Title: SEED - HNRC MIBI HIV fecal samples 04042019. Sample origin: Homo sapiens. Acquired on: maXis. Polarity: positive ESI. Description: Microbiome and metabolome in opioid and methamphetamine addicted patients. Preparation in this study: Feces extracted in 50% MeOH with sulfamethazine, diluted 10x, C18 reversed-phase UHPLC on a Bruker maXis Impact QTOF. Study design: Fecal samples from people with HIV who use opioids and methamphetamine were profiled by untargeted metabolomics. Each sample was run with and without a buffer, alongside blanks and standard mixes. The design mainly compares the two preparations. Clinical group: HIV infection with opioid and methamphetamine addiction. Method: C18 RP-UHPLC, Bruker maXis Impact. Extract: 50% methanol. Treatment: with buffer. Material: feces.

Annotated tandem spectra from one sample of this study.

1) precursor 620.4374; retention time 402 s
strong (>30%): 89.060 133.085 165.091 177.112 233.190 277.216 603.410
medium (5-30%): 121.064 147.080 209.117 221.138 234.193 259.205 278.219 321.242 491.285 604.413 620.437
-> C32H62NO10+; most likely C32H58O10 as [M+NH4]+. No structure assigned. Class: Benzene and substituted derivatives.
Candidates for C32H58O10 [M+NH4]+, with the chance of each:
  Igepal CA, CC(C)(C)CC(C)(C)c1ccc(OCCOCCOCCOCCOCCOCCOCCOCCOCCO)cc1 44%
  CCCCCCCCc1ccc(OCCOCCOCCOCCOCCOCCOCCOCCOCCO)cc1 14%
  not listed 42%
Peak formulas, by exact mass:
  89.060 C4H9O2+
  121.064 C8H9O+
  133.085 C6H13O3+
  147.080 C10H11O+
  165.091 C10H13O2+
  177.112 C8H17O4+
  209.117 C12H17O3+
  221.138 C10H21O5+
  233.190 C16H25O+
  259.205 C18H27O+
  277.216 C18H29O2+
  321.242 C20H33O3+
  491.285 C24H43O10+ (C8H19N lost)
  603.410 C32H59O10+ (NH3 lost)
  620.437 C32H62NO10+ precursor

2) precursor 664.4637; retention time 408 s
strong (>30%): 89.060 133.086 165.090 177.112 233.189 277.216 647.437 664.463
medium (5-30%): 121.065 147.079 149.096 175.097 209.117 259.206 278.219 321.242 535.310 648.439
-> C34H66NO11+; most likely C34H62O11 as [M+NH4]+. No structure assigned.
Candidates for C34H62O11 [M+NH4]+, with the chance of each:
  Oxtoxynol-10, CC(C)(C)CC(C)(C)c1ccc(OCCOCCOCCOCCOCCOCCOCCOCCOCCOCCO)cc1 47%
  CCCCCCCCc1ccc(OCCOCCOCCOCCOCCOCCOCCOCCOCCOCCO)cc1 9%
  CCCCCC(C)(C)c1ccc(OCCOCCOCCOCCOCCOCCOCCOCCOCCOCCO)cc1 3%
  not listed 41%
Peak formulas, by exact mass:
  89.060 C4H9O2+
  121.065 C8H9O+
  133.086 C6H13O3+
  147.079 C10H11O+
  149.096 C10H13O+
  165.090 C10H13O2+
  177.112 C8H17O4+
  209.117 C12H17O3+
  233.189 C16H25O+
  259.206 C18H27O+
  277.216 C18H29O2+
  321.242 C20H33O3+
  535.310 C26H47O11+ (C8H19N lost)
  647.437 C34H63O11+ (NH3 lost)
  664.463 C34H66NO11+ precursor

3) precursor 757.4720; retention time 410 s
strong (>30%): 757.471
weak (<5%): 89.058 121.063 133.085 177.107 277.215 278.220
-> C38H70NaO13+; most likely C38H70O13 as [M+Na]+. No structure assigned. This ion alone may not settle the call.
Peak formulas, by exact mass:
  121.063 C6H10NaO+
  133.085 C6H13O3+
  277.215 C18H29O2+
  757.471 C38H70NaO13+ precursor

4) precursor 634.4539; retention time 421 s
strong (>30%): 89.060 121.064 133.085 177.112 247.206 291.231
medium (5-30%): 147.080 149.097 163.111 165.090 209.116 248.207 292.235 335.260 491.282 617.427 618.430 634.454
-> [M+NH4]+ of C33H60O10. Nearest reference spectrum Nonoxynol-9, CCCCCCCCCc1ccc(OCCOCCOCCOCCOCCOCCOCCOCCOCCO)cc1; the fit is partial, so an isomer is as likely.
Peak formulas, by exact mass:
  89.060 C4H9O2+
  121.064 C8H9O+
  133.085 C6H13O3+
  147.080 C10H11O+
  163.111 C11H15O+
  165.090 C10H13O2+
  177.112 C8H17O4+
  209.116 C12H17O3+
  247.206 C17H27O+
  291.231 C19H31O2+
  335.260 C24H33N+•
  491.282 C24H43O10+ (C9H21N lost)
  634.454 C33H64NO10+ precursor

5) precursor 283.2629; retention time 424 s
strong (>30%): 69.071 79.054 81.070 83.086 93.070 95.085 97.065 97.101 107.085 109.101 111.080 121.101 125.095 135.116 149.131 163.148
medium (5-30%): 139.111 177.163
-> Ion formula C18H35O2+; adduct and structure open. Class: Fatty Acyls.
Peak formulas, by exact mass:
  69.071 C5H9+
  79.054 C6H7+
  81.070 C6H9+
  83.086 C6H11+
  93.070 C7H9+ (C11H26O2 lost)
  95.085 C7H11+ (C11H24O2 lost)
  97.065 C6H9O+ (C12H26O lost)
  97.101 C7H13+ (C11H22O2 lost)
  107.085 C8H11+ (C10H24O2 lost)
  109.101 C8H13+ (C10H22O2 lost)
  111.080 C7H11O+ (C11H24O lost)
  121.101 C9H13+ (C9H22O2 lost)
  125.095 C8H13O+ (C10H22O lost)
  135.116 C10H15+ (C8H20O2 lost)
  139.111 C9H15O+ (C9H20O lost)
  149.131 C11H17+ (C7H18O2 lost)

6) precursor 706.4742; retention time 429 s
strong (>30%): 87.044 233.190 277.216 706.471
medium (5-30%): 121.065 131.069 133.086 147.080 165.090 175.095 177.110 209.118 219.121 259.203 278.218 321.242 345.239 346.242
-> C36H68NO12+; most likely C36H64O12 as [M+NH4]+. No structure assigned.
Candidates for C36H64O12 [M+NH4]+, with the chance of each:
  CCCCCCCCc1ccc(OCCOCCOCCOCCOCCOCCOCCOCCOCCOCCOC(C)=O)cc1 20%
  CC(=O)OCCOCCOCCOCCOCCOCCOCCOCCOCCOCCOc1ccc(C(C)(C)CC(C)(C)C)cc1 (in silico) 13%
  not listed 67%
Peak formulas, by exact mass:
  87.044 C4H7O2+
  121.065 C8H9O+
  131.069 C6H11O3+
  133.086 C6H13O3+
  147.080 C10H11O+
  165.090 C10H13O2+
  219.121 C10H19O5+
  233.190 C16H25O+
  277.216 C18H29O2+
  321.242 C20H33O3+
  706.471 C36H68NO12+ precursor

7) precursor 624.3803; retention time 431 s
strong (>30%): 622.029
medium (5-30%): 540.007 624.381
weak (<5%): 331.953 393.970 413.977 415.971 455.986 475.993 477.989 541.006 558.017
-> No annotation.

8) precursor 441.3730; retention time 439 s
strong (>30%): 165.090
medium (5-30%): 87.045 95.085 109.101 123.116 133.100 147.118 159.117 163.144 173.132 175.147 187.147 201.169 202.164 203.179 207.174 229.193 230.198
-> Ion formula C30H49O2+; adduct and structure open. Class: Prenol lipids.
Candidates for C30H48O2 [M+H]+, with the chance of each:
  Soyaspongenol C, CC1(C)C=CC2(C)CCC3(C)C(=CCC4C5(C)CCC(O)C(C)(CO)C5CCC43C)C2C1 22%
  Roburic acid, C=C(C)C1CCC2(C)C(CC=C3C4C(C)C(C)CCC4(C)CCC32C)C1(C)CCC(=O)O 3%
  not listed 75%
Peak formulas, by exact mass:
  87.045 C4H7O2+
  95.085 C7H11+
  109.101 C8H13+
  123.116 C9H15+
  133.100 C10H13+
  159.117 C12H15+
  165.090 C10H13O2+
  173.132 C13H17+
  175.147 C13H19+
  187.147 C14H19+
  203.179 C15H23+
  207.174 C14H23O+

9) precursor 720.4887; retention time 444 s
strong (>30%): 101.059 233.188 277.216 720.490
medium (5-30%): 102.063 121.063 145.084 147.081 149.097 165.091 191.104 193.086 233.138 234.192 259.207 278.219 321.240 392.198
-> C37H70NO12+; most likely C37H66O12 as [M+NH4]+. No structure assigned.
Candidates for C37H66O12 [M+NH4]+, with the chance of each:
  CCCCCCCCc1ccc(OCCOCCOCCOCCOCCOCCOCCOCCOCCOCCOC(=O)CC)cc1 (in silico) 16%
  CCC(=O)OCCOCCOCCOCCOCCOCCOCCOCCOCCOCCOc1ccc(C(C)(C)CC(C)(C)C)cc1 (in silico) 6%
  CCCCCCCCc1ccc(OCCOCCOCCOCCOCCOCCOCCOCCOCCOCCC(=O)OCC)cc1 5%
  not listed 73%
Peak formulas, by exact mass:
  101.059 C5H9O2+
  165.091 C10H13O2+
  193.086 C11H13O3+
  233.138 C11H21O5+
  233.188 C16H25O+
  277.216 C18H29O2+
  321.240 C20H33O3+
  720.490 C37H70NO12+ precursor

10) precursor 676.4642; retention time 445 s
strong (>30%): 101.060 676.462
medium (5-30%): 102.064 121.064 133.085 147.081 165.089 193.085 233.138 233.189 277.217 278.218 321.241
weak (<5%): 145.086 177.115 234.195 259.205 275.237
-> C35H66NO11+; most likely C35H62O11 as [M+NH4]+. No structure assigned. Class: Benzene and substituted derivatives.
Candidates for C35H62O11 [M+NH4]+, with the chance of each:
  CCC(=O)OCCOCCOCCOCCOCCOCCOCCOCCOCCOc1ccc(C(C)(C)CC(C)(C)C)cc1 (in silico) 11%
  not listed 89%
Peak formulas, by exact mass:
  101.060 C5H9O2+
  121.064 C8H9O+
  133.085 C6H13O3+
  147.081 C10H11O+
  193.085 C11H13O3+
  233.138 C11H21O5+
  233.189 C16H25O+
  321.241 C20H33O3+
  676.462 C35H66NO11+ precursor

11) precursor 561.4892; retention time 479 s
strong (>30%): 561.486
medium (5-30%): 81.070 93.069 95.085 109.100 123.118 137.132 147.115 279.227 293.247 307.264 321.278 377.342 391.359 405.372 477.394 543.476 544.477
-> Ion formula C36H65O4+; adduct and structure open.
Peak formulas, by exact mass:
  81.070 C6H9+
  93.069 C7H9+
  95.085 C7H11+
  109.100 C8H13+
  137.132 C10H17+
  293.247 C19H33O2+
  321.278 C21H37O2+
  377.342 C25H45O2+ (C11H20O2 lost)
  405.372 C27H49O2+ (C9H16O2 lost)
  477.394 C30H53O4+ (C6H12 lost)
  543.476 C36H63O3+ (H2O lost)
  561.486 C36H65O4+ precursor

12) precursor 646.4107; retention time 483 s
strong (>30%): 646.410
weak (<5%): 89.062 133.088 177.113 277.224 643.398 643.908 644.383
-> Unknown.

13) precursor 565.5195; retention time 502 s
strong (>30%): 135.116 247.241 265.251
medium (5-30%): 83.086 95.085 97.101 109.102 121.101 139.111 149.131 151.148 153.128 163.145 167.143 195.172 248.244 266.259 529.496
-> Ion formula C36H69O4+; adduct and structure open. Class: Fatty Acyls.
Peak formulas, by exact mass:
  83.086 C6H11+
  95.085 C7H11+
  97.101 C7H13+
  121.101 C9H13+
  135.116 C10H15+
  139.111 C9H15O+
  149.131 C11H17+
  151.148 C11H19+
  153.128 C10H17O+
  167.143 C11H19O+
  247.241 C18H31+
  265.251 C18H33O+
  529.496 C36H65O2+ (2 H2O lost)

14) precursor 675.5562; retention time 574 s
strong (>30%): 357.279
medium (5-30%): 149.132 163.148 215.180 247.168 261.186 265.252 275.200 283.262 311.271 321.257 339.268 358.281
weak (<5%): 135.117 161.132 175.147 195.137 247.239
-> Ion formula C42H75O6+; adduct and structure open. Class: Steroids and steroid derivatives.
Peak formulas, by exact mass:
  135.117 C10H15+
  149.132 C11H17+
  161.132 C12H17+
  163.148 C12H19+
  175.147 C13H19+
  195.137 C12H19O2+
  247.168 C16H23O2+
  265.252 C18H33O+
  275.200 C18H27O2+
  283.262 C18H35O2+
  311.271 C23H35+
  321.257 C24H33+
  339.268 C24H35O+
  357.279 C24H37O2+

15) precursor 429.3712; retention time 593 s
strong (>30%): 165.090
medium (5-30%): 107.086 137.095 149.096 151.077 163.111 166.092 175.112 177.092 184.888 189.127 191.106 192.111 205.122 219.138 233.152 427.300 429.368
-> Ion formula C29H49O2+; adduct and structure open. Class: Prenol lipids.
Candidates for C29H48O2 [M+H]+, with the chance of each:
  Cc1c(C)c2c(c(C)c1O)CCC(C)(C=CCC(C)CCCC(C)CCCC(C)C)O2 26%
  not listed 74%
Peak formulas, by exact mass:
  137.095 C9H13O+
  149.096 C10H13O+
  163.111 C11H15O+
  165.090 C10H13O2+
  175.112 C12H15O+
  189.127 C13H17O+
  191.106 C12H15O2+
  205.122 C13H17O2+
  219.138 C14H19O2+
  233.152 C15H21O2+ (C14H28 lost)
  429.368 C29H49O2+ precursor

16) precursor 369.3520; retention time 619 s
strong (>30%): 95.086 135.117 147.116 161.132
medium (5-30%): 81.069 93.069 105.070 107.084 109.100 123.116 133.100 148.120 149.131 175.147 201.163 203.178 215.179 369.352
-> Ion formula C27H45+; adduct and structure open. Class: Steroids and steroid derivatives.
Peak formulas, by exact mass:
  81.069 C6H9+
  93.069 C7H9+
  95.086 C7H11+
  105.070 C8H9+
  107.084 C8H11+
  109.100 C8H13+
  123.116 C9H15+
  133.100 C10H13+
  135.117 C10H15+
  147.116 C11H15+
  149.131 C11H17+
  161.132 C12H17+
  175.147 C13H19+ (C14H26 lost)
  201.163 C15H21+ (C12H24 lost)
  203.178 C15H23+ (C12H22 lost)
  215.179 C16H23+ (C11H22 lost)
  369.352 C27H45+ precursor

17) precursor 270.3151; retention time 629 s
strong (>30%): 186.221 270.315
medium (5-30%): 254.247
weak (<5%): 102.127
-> Ion formula C18H40N+; adduct and structure open. Class: Organonitrogen compounds.
Peak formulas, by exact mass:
  102.127 C6H16N+ (C12H24 lost)
  186.221 C12H28N+ (C6H12 lost)
  270.315 C18H40N+ precursor

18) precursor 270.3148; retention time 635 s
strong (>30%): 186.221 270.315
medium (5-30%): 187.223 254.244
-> Ion formula C18H40N+; adduct and structure open.
Peak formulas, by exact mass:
  186.221 C12H28N+ (C6H12 lost)
  270.315 C18H40N+ precursor
